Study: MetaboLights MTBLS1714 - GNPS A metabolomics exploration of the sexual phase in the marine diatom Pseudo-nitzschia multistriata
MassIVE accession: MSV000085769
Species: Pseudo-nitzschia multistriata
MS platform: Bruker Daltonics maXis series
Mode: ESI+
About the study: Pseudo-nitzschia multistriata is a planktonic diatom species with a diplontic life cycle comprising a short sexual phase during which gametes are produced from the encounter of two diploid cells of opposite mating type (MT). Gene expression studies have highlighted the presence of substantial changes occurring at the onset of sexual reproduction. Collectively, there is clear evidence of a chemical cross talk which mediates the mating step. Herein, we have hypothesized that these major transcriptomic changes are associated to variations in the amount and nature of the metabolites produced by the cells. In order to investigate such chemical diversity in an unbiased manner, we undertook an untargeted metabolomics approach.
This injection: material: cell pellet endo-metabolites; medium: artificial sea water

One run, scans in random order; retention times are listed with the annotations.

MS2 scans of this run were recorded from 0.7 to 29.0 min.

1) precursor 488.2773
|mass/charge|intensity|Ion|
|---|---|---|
|79.0543|9|C6H7+|
|81.0700|7|C6H9+|
|86.0965|21|C5H12N+|
|93.0698|10|C7H9+|
|104.1072|58|C5H14NO+|
|121.1015|7|C9H13+|
|124.9999|17|C2H6O4P+|
|135.1170|12|C10H15+|
|149.1326|9|C11H17+|
|184.0737|100|C5H15NO4P+|
|185.0770|7||
|215.1796|23|C16H23+|
|233.1902|19|C16H25O+|
|488.2776|14|C24H43NO7P+ precursor|
2) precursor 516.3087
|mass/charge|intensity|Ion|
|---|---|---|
|86.0964|10|C5H12N+|
|125.0000|11|C2H6O4P+|
|184.0735|100|C5H15NO4P+|
|185.0770|6||
3) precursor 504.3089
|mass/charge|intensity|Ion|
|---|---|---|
|67.0542|8|C5H7+|
|79.0545|5|C6H7+|
|81.0696|8|C6H9+|
|86.0966|16|C5H12N+|
|93.0705|4|C7H9+|
|95.0860|6|C7H11+|
|98.9845|7|H4O4P+|
|104.1067|5|C5H14NO+|
|125.0004|14|C2H6O4P+|
|184.0737|100|C5H15NO4P+|
|335.2588|78|C21H35O3+|
4) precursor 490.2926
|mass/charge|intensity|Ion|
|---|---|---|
|86.0962|12|C5H12N+|
|124.9997|12|C2H6O4P+|
|184.0734|100|C5H15NO4P+|
|185.0767|6||
5) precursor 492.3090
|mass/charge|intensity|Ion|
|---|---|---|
|86.0964|11|C5H12N+|
|124.9999|13|C2H6O4P+|
|184.0736|100|C5H15NO4P+|
|185.0769|6||
6) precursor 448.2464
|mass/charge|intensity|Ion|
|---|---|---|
|67.0541|8|C5H7+|
|79.0542|8|C6H7+|
|81.0698|8|C6H9+|
|91.0542|6|C7H7+|
|93.0700|8|C7H9+|
|95.0858|7|C7H11+|
|135.1166|14|C10H15+|
|215.1795|8|C16H23+|
|307.2271|100|C19H31O3+|
|308.2307|22||
7) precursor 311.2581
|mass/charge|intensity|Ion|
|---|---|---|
|67.0540|20|C5H7+|
|69.0699|43|C5H9+|
|81.0697|53|C6H9+|
|83.0856|44|C6H11+|
|93.0699|17|C7H9+|
|95.0855|33|C7H11+|
|97.1013|33|C7H13+|
|107.0851|13|C8H11+|
|109.1013|22|C8H13+|
|111.1171|15|C8H15+|
|121.1013|24|C9H13+|
|123.1168|12|C9H15+|
|135.1168|32|C10H15+|
|311.2583|100|C19H35O3+ precursor|
8) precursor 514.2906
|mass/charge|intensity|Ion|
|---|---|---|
|67.0542|10|C5H7+|
|69.0701|4|C5H9+|
|71.0729|5||
|81.0698|8|C6H9+|
|86.0964|34|C5H12N+|
|95.0856|6|C7H11+|
|146.9819|81|C2H5NaO4P+|
|184.0734|20||
|309.2431|37|C19H33O3+|
|310.2472|8||
|331.2250|11|C19H32NaO3+|
|455.2179|100|C21H37NaO7P+|
|456.2202|20||
9) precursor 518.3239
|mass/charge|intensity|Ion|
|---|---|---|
|86.0964|20|C5H12N+|
|104.1071|58|C5H14NO+|
|125.0000|17|C2H6O4P+|
|184.0736|100|C5H15NO4P+|
|185.0769|5||
|500.3140|5|C26H47NO6P+|
|518.3243|20|C26H49NO7P+ precursor|
10) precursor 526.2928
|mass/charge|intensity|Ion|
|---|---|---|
|67.0544|9|C5H7+|
|79.0544|9|C6H7+|
|81.0698|6|C6H9+|
|91.0544|13|C7H7+|
|93.0699|6|C7H9+|
|105.0702|6|C8H9+|
|117.0704|4|C9H9+|
|385.2741|100|C25H37O3+|
|386.2775|25||
|387.2806|4||
11) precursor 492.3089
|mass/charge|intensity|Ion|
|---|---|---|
|86.0966|19|C5H12N+|
|104.1073|60|C5H14NO+|
|125.0000|16|C2H6O4P+|
|184.0736|100|C5H15NO4P+|
|185.0769|6||
|474.2975|7|C24H45NO6P+|
|492.3086|19|C24H47NO7P+ precursor|
12) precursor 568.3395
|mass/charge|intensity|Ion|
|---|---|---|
|86.0965|12|C5H12N+|
|125.0001|12|C2H6O4P+|
|184.0735|100|C5H15NO4P+|
|185.0768|6||
13) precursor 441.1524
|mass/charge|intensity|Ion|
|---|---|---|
|91.0546|13|C7H7+|
|119.0492|83|C8H7O+|
|120.0527|9||
|129.0550|5|C6H9O3+|
|169.0473|5|C6H10NaO4+|
|265.1073|5|C14H17O5+|
|283.1189|5||
|303.1966|8||
|305.1005|98|C14H18NaO6+|
|306.1036|11||
|441.1521|100|C22H26NaO8+ precursor|
14) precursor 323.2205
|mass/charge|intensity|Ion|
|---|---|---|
|79.0542|36|C6H7+|
|91.0544|61|C7H7+|
|93.0700|27|C7H9+|
|105.0701|52|C8H9+|
|119.0858|35|C9H11+|
|121.1014|43|C9H13+|
|131.0857|26|C10H11+|
|133.1013|82|C10H13+|
|135.1171|28|C10H15+|
|145.1014|27|C11H13+|
|147.1171|64|C11H15+|
|203.1797|31|C15H23+|
|213.1640|86|C16H21+|
|231.1746|100|C16H23O+|
15) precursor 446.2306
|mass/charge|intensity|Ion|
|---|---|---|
|67.0542|9|C5H7+|
|79.0542|10|C6H7+|
|81.0698|5|C6H9+|
|91.0543|18|C7H7+|
|93.0697|8|C7H9+|
|105.0700|10|C8H9+|
|121.1012|5|C9H13+|
|133.1013|9|C10H13+|
|213.1649|4|C16H21+|
|305.2116|100|C19H29O3+|
|306.2150|22||
16) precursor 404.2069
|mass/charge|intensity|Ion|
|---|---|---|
|69.0338|11|C4H5O+|
|91.0541|26|C7H7+|
|93.0701|16|C7H9+|
|105.0700|86|C8H9+|
|106.0733|8||
|111.0440|6|C6H7O2+|
|119.0493|100|C8H7O+|
|120.0523|10||
|121.0649|36|C8H9O+|
|129.0547|13|C6H9O3+|
|137.0600|6|C8H9O2+|
|147.0655|14|C6H11O4+|
|166.0385|5||
|265.1071|5|C14H17O5+|
17) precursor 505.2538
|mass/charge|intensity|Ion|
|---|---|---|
|184.0738|24|C9H12O4+•|
|195.0031|100|C3H9NaO6P+|
|196.0064|6||
|311.2585|21|C19H35O3+|
|505.2545|7|C22H43NaO9P+ precursor|
18) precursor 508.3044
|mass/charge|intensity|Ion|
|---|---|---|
|86.0964|13|C5H12N+|
|104.1071|4|C5H14NO+|
|124.9998|15|C2H6O4P+|
|184.0733|100|C5H15NO4P+|
|185.0769|6||
|508.3032|4|C24H47NO8P+ precursor|

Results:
1 (488.2773): Level 3: LPC 16:4 | C24H42NO7P | [M+H]+. It comes off at 14.05 min.
2 (516.3087): [M+H]+ of LPC 18:4, C26H46NO7P. It comes off at 15.32 min.
3 (504.3089): lysophosphatidylcholine; LPC 17:3; C25H46NO7P; [M+H]+. It comes off at 15.41 min.
4 (490.2926): lysophosphatidylcholine; LPC 16:3; C24H44NO7P; [M+H]+. It comes off at 14.54 min.
5 (492.3090): Composition C24H47NO7P+; not identified further. Class: Glycerophospholipids. It comes off at 15.53 min.
6 (448.2464): lysophosphatidylethanolamine; LPE 16:3; C21H38NO7P; [M+H]+. The chain is known only by its carbons and double bonds. It comes off at 13.53 min.
7 (311.2581): Composition C19H35O3+; not identified further. Class: Glycerolipids. Confidence 1.00. It comes off at 15.74 min.
8 (514.2906): Composition C24H46NNaO7P+; not identified further. Class: Glycerophospholipids. It comes off at 15.53 min.
9 (518.3239): LPC 18:3, C26H48NO7P, [M+H]+; lysophosphatidylcholine by its class-specific fragments. The chain is known only by its carbons and double bonds. It comes off at 16.83 min.
10 (526.2928): Lipid: LPE 22:6 (C27H44NO7P, [M+H]+). It comes off at 15.61 min.
11 (492.3089): Lipid: LPC 16:2 (C24H46NO7P, [M+H]+). It comes off at 15.92 min.
12 (568.3395): [M+H]+ of LPC 22:6, C30H50NO7P; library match, given at the level the spectrum supports. (lysophosphatidylcholine). It comes off at 17.32 min.
13 (441.1524): Likely formula C22H26O8 ([M+Na]+, ion C22H26NaO8+). Class: Benzene and substituted derivatives. Confidence 0.95. It comes off at 12.39 min.
14 (323.2205): Composition C19H31O4+; not identified further. It comes off at 13.63 min.
15 (446.2306): lysophosphatidylethanolamine; LPE 16:4; C21H36NO7P; [M+H]+. It comes off at 12.95 min.
16 (404.2069): Likely formula C22H26O6 ([M+NH4]+, ion C22H30NO6+). It comes off at 12.95 min.
Ranked candidates for C22H26O6 [M+NH4]+: Cc1ccc(C2OC3COC(c4ccc(C)cc4)OC3C(C(O)CO)O2)cc1 (32%); Cc1ccccc1C1OC2COC(c3ccccc3C)OC2C(C(O)CO)O1 (9%); Cc1ccccc1C1(C)OC2COC(c3ccccc3)OC2C(C(O)CO)O1 (7%); Cc1ccc(C2OCC(C(O)C(O)C3COC(c4ccc(C)cc4)O3)O2)cc1 (4%); Cc1ccc(C2OCC(C3OC(c4ccc(C)cc4)OC3C(O)CO)O2)cc1 (4%); other (44%)
17 (505.2538): [M+Na]+ of LPG 16:1, C22H43O9P. Confidence 0.92. It comes off at 16.73 min.
18 (508.3044): Composition C24H47NO8P+; not identified further. It comes off at 13.33 min.
